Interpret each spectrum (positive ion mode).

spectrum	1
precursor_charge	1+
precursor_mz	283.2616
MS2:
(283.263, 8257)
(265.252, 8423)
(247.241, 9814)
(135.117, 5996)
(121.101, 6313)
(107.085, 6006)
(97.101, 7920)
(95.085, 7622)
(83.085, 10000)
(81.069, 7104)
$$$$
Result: Main product ions: 265.252 C18H33O+, 247.241 C18H31+, 97.101 C7H13+, 95.085 C7H11+, 83.085 C6H11+, 81.069 C6H9+. Composition C18H35O2+; not identified further. (p = 1.00). Observed at 16.1 min.

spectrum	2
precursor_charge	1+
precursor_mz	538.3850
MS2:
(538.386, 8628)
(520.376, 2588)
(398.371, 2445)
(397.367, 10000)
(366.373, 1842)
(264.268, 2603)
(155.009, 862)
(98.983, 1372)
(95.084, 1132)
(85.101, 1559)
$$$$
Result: Assigned ions: 520.376 C27H55NO6P+, 397.367 C25H49O3+, 264.268 C18H34N+. Fragments are those of a lysophosphatidylethanolamine. Mass fits LPE 22:0, C27H56NO7P, as [M+H]+. Observed at 15.9 min.

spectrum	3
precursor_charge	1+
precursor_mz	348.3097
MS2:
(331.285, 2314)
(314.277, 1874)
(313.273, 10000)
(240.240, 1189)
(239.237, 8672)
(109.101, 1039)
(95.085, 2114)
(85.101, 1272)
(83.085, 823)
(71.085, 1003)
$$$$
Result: [M+NH4]+ of MG 16:0, C19H38O4; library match, given at the level the spectrum supports. Observed at 14.6 min.

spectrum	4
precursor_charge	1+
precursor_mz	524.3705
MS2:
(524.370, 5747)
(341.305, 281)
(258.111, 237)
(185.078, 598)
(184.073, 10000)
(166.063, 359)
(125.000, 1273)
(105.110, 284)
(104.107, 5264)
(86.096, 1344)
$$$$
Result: Lipid: LPC 18:0 (C26H54NO7P, [M+H]+). Observed at 13.0 min.

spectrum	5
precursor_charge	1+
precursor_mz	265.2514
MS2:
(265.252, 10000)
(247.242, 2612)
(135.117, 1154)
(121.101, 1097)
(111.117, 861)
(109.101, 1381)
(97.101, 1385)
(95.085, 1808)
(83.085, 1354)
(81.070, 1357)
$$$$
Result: Assigned ions: 247.242 C18H31+, 109.101 C8H13+, 97.101 C7H13+, 95.085 C7H11+, 83.085 C6H11+, 81.070 C6H9+. Composition C18H33O+; not identified further. Class: Fatty Acyls. (p = 1.00) Possibly an in-source product of scan 1. Observed at 16.0 min.

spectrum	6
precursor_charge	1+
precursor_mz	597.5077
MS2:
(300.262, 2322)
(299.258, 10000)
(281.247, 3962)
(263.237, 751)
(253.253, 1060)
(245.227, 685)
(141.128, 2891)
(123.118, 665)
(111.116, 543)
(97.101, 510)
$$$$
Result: Fragments: 299.258 C18H35O3+, 281.247 C18H33O2+, 263.237 C18H31O+, 253.253 C17H33O+, 245.227 C18H29+, 141.128 C9H17O+. Composition C36H69O6+; not identified further. (p = 1.00). Observed at 13.6 min.

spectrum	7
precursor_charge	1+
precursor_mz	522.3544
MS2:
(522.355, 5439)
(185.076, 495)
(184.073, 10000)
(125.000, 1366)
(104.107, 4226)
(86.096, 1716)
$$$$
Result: Main product ions: 184.073 C5H15NO4P+, 104.107 C5H14NO+, 86.096 C5H12N+. Level 3: LPC 18:1 | C26H52NO7P | [M+H]+. Double-bond position and branching are not determined. Observed at 12.0 min.

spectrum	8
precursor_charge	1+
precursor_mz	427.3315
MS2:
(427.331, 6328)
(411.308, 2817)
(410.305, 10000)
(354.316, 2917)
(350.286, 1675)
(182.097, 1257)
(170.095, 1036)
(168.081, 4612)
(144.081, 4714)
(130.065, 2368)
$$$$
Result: Fragments: 410.305 C27H40NO2+, 144.081 C10H10N+. Likely formula C27H42N2O2 ([M+H]+, ion C27H43N2O2+). (p = 0.92). Observed at 13.2 min.
Candidates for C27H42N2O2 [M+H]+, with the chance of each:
CCCCCCCCCCCCCCCC1NC(C(=O)O)Cc2c1[nH]c1ccccc21 (in silico) (21%)
other (79%)

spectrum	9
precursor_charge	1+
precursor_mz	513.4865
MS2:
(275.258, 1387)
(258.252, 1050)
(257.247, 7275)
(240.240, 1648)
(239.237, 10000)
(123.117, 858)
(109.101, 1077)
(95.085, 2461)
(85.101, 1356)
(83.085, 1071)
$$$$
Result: Peaks explained: 257.247 C16H33O2+, 239.237 C16H31O+, 95.085 C7H11+. Composition C32H65O4+; not identified further. (p = 1.00). Observed at 15.7 min.

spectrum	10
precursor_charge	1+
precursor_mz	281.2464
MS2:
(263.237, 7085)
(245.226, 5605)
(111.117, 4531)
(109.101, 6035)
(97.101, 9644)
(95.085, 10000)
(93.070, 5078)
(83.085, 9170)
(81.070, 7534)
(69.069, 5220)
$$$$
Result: Assigned ions: 97.101 C7H13+, 95.085 C7H11+. Composition C18H33O2+; not identified further. (p = 1.00). Observed at 15.0 min.

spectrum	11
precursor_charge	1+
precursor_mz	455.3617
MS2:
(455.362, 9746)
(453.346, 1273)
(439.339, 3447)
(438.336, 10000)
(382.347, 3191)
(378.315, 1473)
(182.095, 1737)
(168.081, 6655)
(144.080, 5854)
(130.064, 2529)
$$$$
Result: Assigned ions: 438.336 C29H44NO2+, 168.081 C12H10N+, 144.080 C10H10N+. Likely formula C29H46N2O2 ([M+H]+, ion C29H47N2O2+). (p = 0.96). Observed at 14.8 min.
Candidates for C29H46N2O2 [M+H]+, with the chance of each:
CCCCCCCCCCCCCCCCCC1NC(C(=O)O)Cc2c1[nH]c1ccccc21 (in silico) (20%)
other (80%)

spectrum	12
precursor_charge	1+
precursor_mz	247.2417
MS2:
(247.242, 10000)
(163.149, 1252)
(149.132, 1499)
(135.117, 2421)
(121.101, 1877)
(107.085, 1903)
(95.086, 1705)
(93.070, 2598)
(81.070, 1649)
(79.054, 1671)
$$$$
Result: Peaks explained: 135.117 C10H15+, 107.085 C8H11+, 93.070 C7H9+. Composition C18H31+; not identified further. (p = 1.00). Observed at 13.0 min.

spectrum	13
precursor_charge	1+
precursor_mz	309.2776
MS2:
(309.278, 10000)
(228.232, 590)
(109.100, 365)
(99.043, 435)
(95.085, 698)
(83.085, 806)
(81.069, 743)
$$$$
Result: Fragments: 95.085 C7H11+, 83.085 C6H11+, 81.069 C6H9+. Likely formula C20H36O2 ([M+H]+, ion C20H37O2+). (p = 0.95). Observed at 16.1 min.

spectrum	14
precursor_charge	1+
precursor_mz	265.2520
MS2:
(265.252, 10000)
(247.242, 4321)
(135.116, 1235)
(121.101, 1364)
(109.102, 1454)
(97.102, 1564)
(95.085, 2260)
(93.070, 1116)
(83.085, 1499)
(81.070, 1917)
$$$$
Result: Fragments: 247.242 C18H31+, 97.102 C7H13+, 95.085 C7H11+, 81.070 C6H9+. Composition C18H33O+; not identified further. (p = 1.00). Observed at 13.0 min.

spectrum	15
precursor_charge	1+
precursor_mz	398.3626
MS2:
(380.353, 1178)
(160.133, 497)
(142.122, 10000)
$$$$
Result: Fragments: 380.353 C24H46NO2+, 160.133 C8H18NO2+, 142.122 C8H16NO+. Likely formula C24H47NO3 ([M+H]+, ion C24H48NO3+). (p = 1.00). Observed at 15.3 min.

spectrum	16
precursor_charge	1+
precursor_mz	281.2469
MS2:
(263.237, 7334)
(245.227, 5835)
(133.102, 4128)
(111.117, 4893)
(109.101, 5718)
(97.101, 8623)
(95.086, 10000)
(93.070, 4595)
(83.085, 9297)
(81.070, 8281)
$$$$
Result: Fragment formulas: 97.101 C7H13+, 95.086 C7H11+, 83.085 C6H11+. Composition C18H33O2+; not identified further. (p = 1.00). Observed at 12.2 min.

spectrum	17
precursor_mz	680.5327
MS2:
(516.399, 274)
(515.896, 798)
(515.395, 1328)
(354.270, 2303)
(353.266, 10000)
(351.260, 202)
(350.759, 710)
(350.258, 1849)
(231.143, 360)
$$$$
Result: No annotation. Observed at 14.6 min.

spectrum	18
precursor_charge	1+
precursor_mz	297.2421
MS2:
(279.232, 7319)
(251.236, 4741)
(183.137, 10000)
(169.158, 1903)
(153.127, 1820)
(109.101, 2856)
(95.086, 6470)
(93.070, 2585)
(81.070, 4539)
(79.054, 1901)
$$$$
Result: Assigned ions: 279.232 C18H31O2+, 251.236 C17H31O+, 183.137 C11H19O2+, 109.101 C8H13+, 95.086 C7H11+, 81.070 C6H9+. Composition C18H33O3+; not identified further. (p = 1.00). Observed at 12.8 min.

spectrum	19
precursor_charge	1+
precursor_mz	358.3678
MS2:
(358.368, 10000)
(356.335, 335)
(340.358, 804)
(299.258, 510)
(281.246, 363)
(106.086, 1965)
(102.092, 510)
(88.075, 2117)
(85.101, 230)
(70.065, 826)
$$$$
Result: Assigned ions: 340.358 C22H46NO+, 85.101 C6H13+. Composition C22H48NO2+; not identified further. (p = 1.00). Observed at 13.5 min.

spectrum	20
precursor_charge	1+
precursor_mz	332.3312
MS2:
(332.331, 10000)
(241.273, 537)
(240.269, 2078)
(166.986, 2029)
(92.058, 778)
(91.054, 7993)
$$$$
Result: Fragments: 240.269 C16H34N+, 91.054 C7H7+. Benzyl-dimethyl-tetradecylammonium, CCCCCCCCCCCCCC[N+](C)(C)Cc1ccccc1 or a close isomer (C23H42N, [M]+). (p = 0.95). Observed at 13.2 min.
Candidates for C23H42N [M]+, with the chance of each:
Benzyl-dimethyl-tetradecylammonium, CCCCCCCCCCCCCC[N+](C)(C)Cc1ccccc1 (95%)
other (5%)

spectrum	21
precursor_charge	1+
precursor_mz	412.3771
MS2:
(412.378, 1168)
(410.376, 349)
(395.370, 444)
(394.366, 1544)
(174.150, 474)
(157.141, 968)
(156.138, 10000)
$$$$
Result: Peaks explained: 394.366 C25H48NO2+, 156.138 C9H18NO+. Likely formula C25H49NO3 ([M+H]+, ion C25H50NO3+). (p = 0.99). Observed at 15.8 min.

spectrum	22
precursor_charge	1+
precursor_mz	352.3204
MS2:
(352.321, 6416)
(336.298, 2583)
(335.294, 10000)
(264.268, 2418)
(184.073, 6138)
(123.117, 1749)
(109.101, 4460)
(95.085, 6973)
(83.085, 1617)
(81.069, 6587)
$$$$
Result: Fragment formulas: 335.294 C22H39O2+, 95.085 C7H11+, 81.069 C6H9+. Level 4: C22H41NO2 | [M+H]+. Observed at 14.3 min.

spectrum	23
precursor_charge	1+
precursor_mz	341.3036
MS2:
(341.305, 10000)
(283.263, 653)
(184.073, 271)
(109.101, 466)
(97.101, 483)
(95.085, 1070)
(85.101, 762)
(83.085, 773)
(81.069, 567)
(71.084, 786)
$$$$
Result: Peaks explained: 283.263 C18H35O2+, 95.085 C7H11+, 85.101 C6H13+, 83.085 C6H11+, 81.069 C6H9+, 71.084 C5H11+. Composition C21H41O3+; not identified further. (p = 1.00). Observed at 16.0 min.

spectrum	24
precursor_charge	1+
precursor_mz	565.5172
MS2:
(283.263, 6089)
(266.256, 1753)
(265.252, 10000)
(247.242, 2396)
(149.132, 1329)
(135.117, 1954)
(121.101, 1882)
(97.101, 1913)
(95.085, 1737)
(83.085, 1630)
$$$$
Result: Peaks explained: 283.263 C18H35O2+, 265.252 C18H33O+, 247.242 C18H31+. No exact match. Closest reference: DG 36:2 ([M+H]+ 621.5453), shifted by -56.0262 (-C3H4O). Ion C36H69O4+, neutral C36H68O4. The formula is firmer than the structure. Observed at 16.0 min.

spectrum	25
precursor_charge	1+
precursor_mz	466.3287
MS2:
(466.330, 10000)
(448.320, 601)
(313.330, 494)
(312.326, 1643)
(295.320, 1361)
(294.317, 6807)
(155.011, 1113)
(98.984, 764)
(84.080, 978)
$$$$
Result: Assigned ions: 312.326 C20H42NO+, 294.317 C20H40N+, 155.011 C3H8O5P+. Likely formula C23H48NO6P ([M+H]+, ion C23H49NO6P+). (p = 0.98). Observed at 13.4 min.
Candidates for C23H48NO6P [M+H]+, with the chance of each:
CCCCCCCCC=CCCCCCCCCNCCOP(=O)(O)OCC(O)CO (in silico) (9%)
other (91%)

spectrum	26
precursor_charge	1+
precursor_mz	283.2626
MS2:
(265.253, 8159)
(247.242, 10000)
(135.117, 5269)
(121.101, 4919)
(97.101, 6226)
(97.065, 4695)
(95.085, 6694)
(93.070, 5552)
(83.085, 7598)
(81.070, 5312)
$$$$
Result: Fragment formulas: 265.253 C18H33O+, 247.242 C18H31+, 95.085 C7H11+, 83.085 C6H11+. Composition C18H35O2+; not identified further. (p = 1.00). Observed at 13.0 min.

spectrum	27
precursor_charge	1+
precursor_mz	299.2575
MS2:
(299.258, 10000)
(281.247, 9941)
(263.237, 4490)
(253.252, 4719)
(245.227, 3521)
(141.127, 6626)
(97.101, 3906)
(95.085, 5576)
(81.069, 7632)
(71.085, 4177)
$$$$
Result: Peaks explained: 281.247 C18H33O2+, 141.127 C9H17O+, 81.069 C6H9+. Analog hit: 8-hydroxy-8-(3-octyloxiran-2-yl)octanoic acid | CCCCCCCCC1OC1C(O)CCCCCCC(=O)O | [M+H-H2O]+ | delta +2.0157 | +H2. That gives C18H35O3+. The link is tentative. Observed at 13.4 min.

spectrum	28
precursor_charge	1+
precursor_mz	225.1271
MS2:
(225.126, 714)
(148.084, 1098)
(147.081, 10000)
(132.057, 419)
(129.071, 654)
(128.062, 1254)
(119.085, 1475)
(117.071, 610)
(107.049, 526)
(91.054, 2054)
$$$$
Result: Peaks explained: 147.081 C10H11O+, 119.085 C9H11+, 107.049 C7H7O+, 91.054 C7H7+. Composition C16H17O+; not identified further. (p = 1.00). Observed at 13.4 min.

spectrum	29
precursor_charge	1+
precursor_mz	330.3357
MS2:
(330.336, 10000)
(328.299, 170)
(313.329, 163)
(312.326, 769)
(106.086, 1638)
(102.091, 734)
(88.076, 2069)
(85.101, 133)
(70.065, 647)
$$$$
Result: Assigned ions: 312.326 C20H42NO+, 85.101 C6H13+. Composition C20H44NO2+; not identified further. (p = 1.00). Observed at 12.0 min.

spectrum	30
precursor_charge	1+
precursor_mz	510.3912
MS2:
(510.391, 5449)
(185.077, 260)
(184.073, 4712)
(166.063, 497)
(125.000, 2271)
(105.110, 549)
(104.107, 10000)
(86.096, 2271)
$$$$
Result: LPC O-18:0, C26H56NO6P, [M+H]+ (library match). Branching and the place of the chain on the backbone are not determined. Observed at 13.6 min.

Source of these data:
Organism listed for the study: Burkholderia cenocepacia
MS platform: impact II
Preparation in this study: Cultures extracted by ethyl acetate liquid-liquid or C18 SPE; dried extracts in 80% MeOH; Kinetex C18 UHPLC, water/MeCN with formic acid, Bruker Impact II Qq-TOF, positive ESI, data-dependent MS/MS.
Study: Burkholderia trimethoprim SCFM2vsLB
Repository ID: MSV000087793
